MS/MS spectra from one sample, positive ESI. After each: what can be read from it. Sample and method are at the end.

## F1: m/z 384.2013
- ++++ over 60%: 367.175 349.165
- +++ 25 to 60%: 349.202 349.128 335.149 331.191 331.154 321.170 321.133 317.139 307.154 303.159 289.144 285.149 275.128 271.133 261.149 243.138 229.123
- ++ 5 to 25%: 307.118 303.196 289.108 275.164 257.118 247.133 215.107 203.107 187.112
Ion C19H30NO7+, likely [M+NH4]+ of C19H26O7; structure open. tR 431 s.
Assigned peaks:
349.165 C19H25O6+ loss of H2O + NH3
335.149 C18H23O6+ loss of CH7NO
321.170 C18H25O5+ loss of CH5NO2
317.139 C18H21O5+ loss of CH9NO2
307.154 C17H23O5+ loss of C2H7NO2
307.118 C16H19O6+ loss of C3H11NO
303.159 C18H23O4+ loss of CH7NO3
289.144 C17H21O4+ loss of C2H9NO3
289.108 C16H17O5+ loss of C3H13NO2
285.149 C18H21O3+ loss of CH9NO4
275.164 C17H23O3+ loss of C2H7NO4
275.128 C16H19O4+ loss of C3H11NO3
271.133 C17H19O3+ loss of C2H11NO4
261.149 C16H21O3+ loss of C3H9NO4
257.118 C16H17O3+ loss of C3H13NO4
247.133 C15H19O3+ loss of C4H11NO4
243.138 C16H19O2+ loss of C3H11NO5
203.107 C13H15O2+ loss of C6H15NO5
187.112 C13H15O+ loss of C6H15NO6

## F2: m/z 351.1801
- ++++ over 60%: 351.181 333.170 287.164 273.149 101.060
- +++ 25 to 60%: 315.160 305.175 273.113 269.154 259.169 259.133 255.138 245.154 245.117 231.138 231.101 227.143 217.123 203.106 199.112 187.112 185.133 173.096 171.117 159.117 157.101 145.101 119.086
The ion is C19H27O6+. tR 431 s.
Assigned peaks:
351.181 C19H27O6+ (precursor)
333.170 C19H25O5+ loss of H2O
315.160 C19H23O4+ loss of 2 H2O
305.175 C18H25O4+ loss of CH2O2
287.164 C18H23O3+ loss of CH2O2 + H2O
273.149 C17H21O3+ loss of C2H6O3
273.113 C16H17O4+ loss of C3H10O2
269.154 C18H21O2+ loss of CH6O4
259.169 C17H23O2+ loss of C2H4O4
259.133 C16H19O3+ loss of C3H8O3
255.138 C17H19O2+ loss of C2H8O4
245.154 C16H21O2+ loss of C3H6O4
245.117 C15H17O3+ loss of C4H10O3
231.138 C15H19O2+ loss of C4H8O4
231.101 C14H15O3+ loss of C5H12O3
227.143 C16H19O+ loss of C3H8O5
217.123 C14H17O2+ loss of C5H10O4
199.112 C14H15O+ loss of C5H12O5
187.112 C13H15O+ loss of C6H12O5
185.133 C14H17+ loss of C5H10O6
173.096 C12H13O+ loss of C7H14O5
171.117 C13H15+ loss of C6H12O6
159.117 C12H15+ loss of C7H12O6
157.101 C12H13+ loss of C7H14O6
145.101 C11H13+
119.086 C9H11+
101.060 C5H9O2+

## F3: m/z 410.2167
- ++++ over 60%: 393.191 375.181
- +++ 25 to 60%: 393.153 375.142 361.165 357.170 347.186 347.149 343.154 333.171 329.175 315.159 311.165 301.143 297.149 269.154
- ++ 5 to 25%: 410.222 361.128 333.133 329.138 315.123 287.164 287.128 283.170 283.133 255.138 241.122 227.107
Ion C21H32NO7+, likely [M+NH4]+ of C21H28O7; structure open. tR 432 s.
Assigned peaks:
410.222 C21H32NO7+ (precursor)
393.191 C21H29O7+ loss of NH3
375.181 C21H27O6+ loss of H2O + NH3
361.165 C20H25O6+ loss of CH7NO
357.170 C21H25O5+ loss of 2 H2O + NH3
347.186 C20H27O5+ loss of CH5NO2
343.154 C20H23O5+ loss of CH9NO2
333.171 C19H25O5+ loss of C2H7NO2
329.175 C20H25O4+ loss of CH7NO3
315.159 C19H23O4+ loss of C2H9NO3
311.165 C20H23O3+ loss of CH9NO4
301.143 C18H21O4+ loss of C3H11NO3
297.149 C19H21O3+ loss of C2H11NO4
287.164 C18H23O3+ loss of C3H9NO4
283.170 C19H23O2+ loss of C2H9NO5
283.133 C18H19O3+ loss of C3H13NO4
269.154 C18H21O2+ loss of C3H11NO5

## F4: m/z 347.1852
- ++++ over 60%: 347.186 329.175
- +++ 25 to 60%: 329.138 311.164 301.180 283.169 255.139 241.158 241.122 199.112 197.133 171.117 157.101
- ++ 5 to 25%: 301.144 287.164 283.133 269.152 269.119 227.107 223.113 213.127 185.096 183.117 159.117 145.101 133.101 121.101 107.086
The ion is C20H27O5+. tR 438 s.
Assigned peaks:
347.186 C20H27O5+ (precursor)
329.175 C20H25O4+ loss of H2O
311.164 C20H23O3+ loss of 2 H2O
301.180 C19H25O3+ loss of CH2O2
301.144 C18H21O4+ loss of C2H6O
287.164 C18H23O3+ loss of C2H4O2
283.133 C18H19O3+ loss of C2H8O2
269.119 C17H17O3+ loss of C3H10O2
255.139 C17H19O2+ loss of C3H8O3
241.122 C16H17O2+ loss of C4H10O3
227.107 C15H15O2+ loss of C5H12O3
199.112 C14H15O+ loss of C6H12O4
197.133 C15H17+ loss of C5H10O5
185.096 C13H13O+ loss of C7H14O4
183.117 C14H15+ loss of C6H12O5
171.117 C13H15+ loss of C7H12O5
159.117 C12H15+ loss of C8H12O5
157.101 C12H13+ loss of C8H14O5
145.101 C11H13+
133.101 C10H13+
121.101 C9H13+
107.086 C8H11+

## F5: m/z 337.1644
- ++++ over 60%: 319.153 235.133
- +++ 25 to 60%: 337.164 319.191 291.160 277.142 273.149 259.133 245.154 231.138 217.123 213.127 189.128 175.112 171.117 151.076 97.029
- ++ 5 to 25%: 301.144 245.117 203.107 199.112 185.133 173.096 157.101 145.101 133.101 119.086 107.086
The ion is C18H25O6+. tR 439 s.
Assigned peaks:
337.164 C18H25O6+ (precursor)
301.144 C18H21O4+ loss of 2 H2O
291.160 C17H23O4+ loss of CH2O2
273.149 C17H21O3+ loss of CH2O2 + H2O
259.133 C16H19O3+ loss of C2H6O3
245.154 C16H21O2+ loss of C2H4O4
235.133 C14H19O3+ loss of C4H6O3
231.138 C15H19O2+ loss of C3H6O4
217.123 C14H17O2+ loss of C4H8O4
213.127 C15H17O+ loss of C3H8O5
203.107 C13H15O2+ loss of C5H10O4
199.112 C14H15O+ loss of C4H10O5
189.128 C13H17O+ loss of C5H8O5
185.133 C14H17+ loss of C4H8O6
175.112 C12H15O+ loss of C6H10O5
173.096 C12H13O+ loss of C6H12O5
171.117 C13H15+ loss of C5H10O6
157.101 C12H13+ loss of C6H12O6
151.076 C9H11O2+ loss of C9H14O4
145.101 C11H13+ loss of C7H12O6
133.101 C10H13+
119.086 C9H11+
107.086 C8H11+
97.029 C5H5O2+

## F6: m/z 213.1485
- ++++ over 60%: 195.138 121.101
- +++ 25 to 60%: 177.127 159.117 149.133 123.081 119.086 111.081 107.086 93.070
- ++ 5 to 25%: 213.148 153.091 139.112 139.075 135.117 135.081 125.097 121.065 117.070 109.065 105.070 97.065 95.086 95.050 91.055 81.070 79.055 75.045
The ion is C12H21O3+. tR 439 s.
Assigned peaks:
213.148 C12H21O3+ (precursor)
195.138 C12H19O2+ loss of H2O
177.127 C12H17O+ loss of 2 H2O
159.117 C12H15+ loss of 3 H2O
153.091 C9H13O2+ loss of C3H8O
149.133 C11H17+ loss of CH2O2 + H2O
139.112 C9H15O+ loss of C3H6O2
139.075 C8H11O2+ loss of C4H10O
135.117 C10H15+ loss of C2H6O3
135.081 C9H11O+ loss of C3H10O2
125.097 C8H13O+ loss of C4H8O2
123.081 C8H11O+ loss of C4H10O2
121.101 C9H13+ loss of C3H8O3
119.086 C9H11+ loss of C3H10O3
117.070 C9H9+ loss of C3H12O3
111.081 C7H11O+ loss of C5H10O2
109.065 C7H9O+ loss of C5H12O2
107.086 C8H11+ loss of C4H10O3
105.070 C8H9+ loss of C4H12O3
97.065 C6H9O+ loss of C6H12O2
95.086 C7H11+ loss of C5H10O3
95.050 C6H7O+ loss of C6H14O2
93.070 C7H9+ loss of C5H12O3
91.055 C7H7+ loss of C5H14O3
81.070 C6H9+ loss of C6H12O3
79.055 C6H7+ loss of C6H14O3
75.045 C3H7O2+ loss of C9H14O

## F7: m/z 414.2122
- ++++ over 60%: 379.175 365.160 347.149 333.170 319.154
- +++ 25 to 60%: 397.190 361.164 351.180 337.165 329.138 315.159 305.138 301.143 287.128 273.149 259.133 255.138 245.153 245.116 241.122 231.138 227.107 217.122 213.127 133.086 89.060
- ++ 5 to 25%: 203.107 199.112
Ion C20H32NO8+, likely [M+NH4]+ of C20H28O8; structure open. tR 441 s.
Assigned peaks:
379.175 C20H27O7+ loss of H2O + NH3
365.160 C19H25O7+ loss of CH7NO
351.180 C19H27O6+ loss of CH5NO2
347.149 C19H23O6+ loss of CH9NO2
337.165 C18H25O6+ loss of C2H7NO2
333.170 C19H25O5+ loss of CH7NO3
319.154 C18H23O5+ loss of C2H9NO3
315.159 C19H23O4+ loss of CH9NO4
301.143 C18H21O4+ loss of C2H11NO4
287.128 C17H19O4+ loss of C3H13NO4
273.149 C17H21O3+ loss of C3H11NO5
255.138 C17H19O2+ loss of C3H13NO6
245.153 C16H21O2+ loss of C4H11NO6
231.138 C15H19O2+ loss of C5H13NO6
227.107 C15H15O2+ loss of C5H17NO6
217.122 C14H17O2+ loss of C6H15NO6
213.127 C15H17O+
203.107 C13H15O2+
199.112 C14H15O+
133.086 C6H13O3+
89.060 C4H9O2+

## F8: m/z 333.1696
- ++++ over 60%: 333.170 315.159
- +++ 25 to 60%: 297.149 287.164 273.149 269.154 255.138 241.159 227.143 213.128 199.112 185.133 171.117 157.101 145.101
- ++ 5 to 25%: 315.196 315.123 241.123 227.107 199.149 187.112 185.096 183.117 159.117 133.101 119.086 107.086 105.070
The ion is C19H25O5+. tR 442 s.
Assigned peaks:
333.170 C19H25O5+ (precursor)
315.159 C19H23O4+ loss of H2O
297.149 C19H21O3+ loss of 2 H2O
287.164 C18H23O3+ loss of CH2O2
273.149 C17H21O3+ loss of C2H4O2
269.154 C18H21O2+ loss of CH2O2 + H2O
255.138 C17H19O2+ loss of C2H6O3
241.159 C17H21O+ loss of C2H4O4
241.123 C16H17O2+ loss of C3H8O3
227.143 C16H19O+ loss of C3H6O4
227.107 C15H15O2+ loss of C4H10O3
213.128 C15H17O+ loss of C4H8O4
199.149 C15H19+ loss of C4H6O5
199.112 C14H15O+ loss of C5H10O4
187.112 C13H15O+ loss of C6H10O4
185.133 C14H17+ loss of C5H8O5
185.096 C13H13O+ loss of C6H12O4
183.117 C14H15+ loss of C5H10O5
171.117 C13H15+ loss of C6H10O5
159.117 C12H15+ loss of C7H10O5
157.101 C12H13+ loss of C7H12O5
145.101 C11H13+ loss of C8H12O5
133.101 C10H13+
119.086 C9H11+
107.086 C8H11+
105.070 C8H9+

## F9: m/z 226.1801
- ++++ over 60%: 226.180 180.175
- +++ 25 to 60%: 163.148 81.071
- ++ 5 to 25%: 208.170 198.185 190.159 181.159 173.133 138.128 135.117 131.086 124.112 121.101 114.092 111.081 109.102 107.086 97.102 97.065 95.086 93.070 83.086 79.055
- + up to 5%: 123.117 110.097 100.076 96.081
The ion is C13H24NO2+. tR 444 s.
Ranked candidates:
13-amino-13-oxotridecanoic acid, NC(=O)CCCCCCCCCCCC(=O)O as [M+H-H2O]+ (in silico) 9%
azacyclotetradecane-2,14-dione, O=C1CCCCCCCCCCCC(=O)N1 as [M+H]+ 3%
12-(methylamino)-12-oxododecanoic acid, CNC(=O)CCCCCCCCCCC(=O)O as [M+H-H2O]+ 3%
none of these 85%
Assigned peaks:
226.180 C13H24NO2+ (precursor)
208.170 C13H22NO+ loss of H2O
198.185 C12H24NO+ loss of CO
190.159 C13H20N+ loss of 2 H2O
181.159 C12H21O+ loss of CH3NO
180.175 C12H22N+ loss of CH2O2
173.133 C13H17+ loss of 2 H2O + NH3
163.148 C12H19+ loss of CH5NO2
138.128 C9H16N+ loss of C4H8O2
135.117 C10H15+ loss of C3H9NO2
131.086 C10H11+ loss of C3H13NO2
124.112 C8H14N+ loss of C5H10O2
123.117 C9H15+ loss of C4H9NO2
121.101 C9H13+ loss of C4H11NO2
114.092 C6H12NO+ loss of C7H12O
111.081 C7H11O+ loss of C6H13NO
110.097 C7H12N+ loss of C6H12O2
109.102 C8H13+ loss of C5H11NO2
107.086 C8H11+ loss of C5H13NO2
100.076 C5H10NO+ loss of C8H14O
97.102 C7H13+ loss of C6H11NO2
97.065 C6H9O+ loss of C7H15NO
96.081 C6H10N+ loss of C7H14O2
95.086 C7H11+ loss of C6H13NO2
93.070 C7H9+ loss of C6H15NO2
83.086 C6H11+ loss of C7H13NO2
81.071 C6H9+ loss of C7H15NO2
79.055 C6H7+ loss of C7H17NO2

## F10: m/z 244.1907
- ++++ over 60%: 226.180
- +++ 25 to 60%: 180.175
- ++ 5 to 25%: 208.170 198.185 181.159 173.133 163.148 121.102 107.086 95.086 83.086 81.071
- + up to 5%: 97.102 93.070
Ion C13H26NO3+, likely [M+H]+ of C13H25NO3; structure open. tR 444 s.
Ranked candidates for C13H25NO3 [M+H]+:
13-amino-13-oxotridecanoic acid, NC(=O)CCCCCCCCCCCC(=O)O (in silico) 21%
none of these 79%
Assigned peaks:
226.180 C13H24NO2+ loss of H2O
208.170 C13H22NO+ loss of 2 H2O
198.185 C12H24NO+ loss of CH2O2
181.159 C12H21O+ loss of CH5NO2
180.175 C12H22N+ loss of CH2O2 + H2O
173.133 C13H17+ loss of H9NO3
163.148 C12H19+ loss of CH7NO3
121.102 C9H13+ loss of C4H13NO3
107.086 C8H11+ loss of C5H15NO3
97.102 C7H13+ loss of C6H13NO3
95.086 C7H11+ loss of C6H15NO3
83.086 C6H11+ loss of C7H15NO3
81.071 C6H9+ loss of C7H17NO3

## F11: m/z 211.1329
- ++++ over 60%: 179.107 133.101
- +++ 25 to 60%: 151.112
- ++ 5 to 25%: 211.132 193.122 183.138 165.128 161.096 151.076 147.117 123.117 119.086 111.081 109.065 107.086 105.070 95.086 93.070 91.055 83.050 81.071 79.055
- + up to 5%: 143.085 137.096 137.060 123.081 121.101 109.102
The ion is C12H19O3+. tR 444 s.
Assigned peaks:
211.132 C12H19O3+ (precursor)
193.122 C12H17O2+ loss of H2O
183.138 C11H19O2+ loss of CO
179.107 C11H15O2+ loss of CH4O
165.128 C11H17O+ loss of CH2O2
161.096 C11H13O+ loss of CH6O2
151.112 C10H15O+ loss of C2H4O2
151.076 C9H11O2+ loss of C3H8O
147.117 C11H15+ loss of CH2O2 + H2O
143.085 C11H11+ loss of CH8O3
137.096 C9H13O+ loss of C3H6O2
137.060 C8H9O2+ loss of C4H10O
133.101 C10H13+ loss of C2H6O3
123.117 C9H15+ loss of C3H4O3
123.081 C8H11O+ loss of C4H8O2
121.101 C9H13+ loss of C3H6O3
119.086 C9H11+ loss of C3H8O3
111.081 C7H11O+ loss of C5H8O2
109.102 C8H13+ loss of C4H6O3
109.065 C7H9O+ loss of C5H10O2
107.086 C8H11+ loss of C4H8O3
105.070 C8H9+ loss of C4H10O3
95.086 C7H11+ loss of C5H8O3
93.070 C7H9+ loss of C5H10O3
91.055 C7H7+ loss of C5H12O3
83.050 C5H7O+ loss of C7H12O2
81.071 C6H9+ loss of C6H10O3
79.055 C6H7+ loss of C6H12O3

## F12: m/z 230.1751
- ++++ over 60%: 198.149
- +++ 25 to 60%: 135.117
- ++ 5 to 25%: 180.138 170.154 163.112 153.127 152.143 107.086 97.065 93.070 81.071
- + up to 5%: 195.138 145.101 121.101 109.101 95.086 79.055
Ion C12H24NO3+, likely [M+H]+ of C12H23NO3; structure open. Likely class: Fatty Acyls. tR 445 s.
Assigned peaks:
198.149 C11H20NO2+ loss of CH4O
180.138 C11H18NO+ loss of CH6O2
170.154 C10H20NO+ loss of C2H4O2
163.112 C11H15O+ loss of CH9NO2
153.127 C10H17O+ loss of C2H7NO2
152.143 C10H18N+ loss of C2H6O3
145.101 C11H13+ loss of CH11NO3
135.117 C10H15+ loss of C2H9NO3
107.086 C8H11+ loss of C4H13NO3
97.065 C6H9O+ loss of C6H15NO2
95.086 C7H11+ loss of C5H13NO3
93.070 C7H9+ loss of C5H15NO3
81.071 C6H9+ loss of C6H15NO3
79.055 C6H7+ loss of C6H17NO3

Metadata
Source given for the study: environmental samples
MS platform: Q Exactive
Preparation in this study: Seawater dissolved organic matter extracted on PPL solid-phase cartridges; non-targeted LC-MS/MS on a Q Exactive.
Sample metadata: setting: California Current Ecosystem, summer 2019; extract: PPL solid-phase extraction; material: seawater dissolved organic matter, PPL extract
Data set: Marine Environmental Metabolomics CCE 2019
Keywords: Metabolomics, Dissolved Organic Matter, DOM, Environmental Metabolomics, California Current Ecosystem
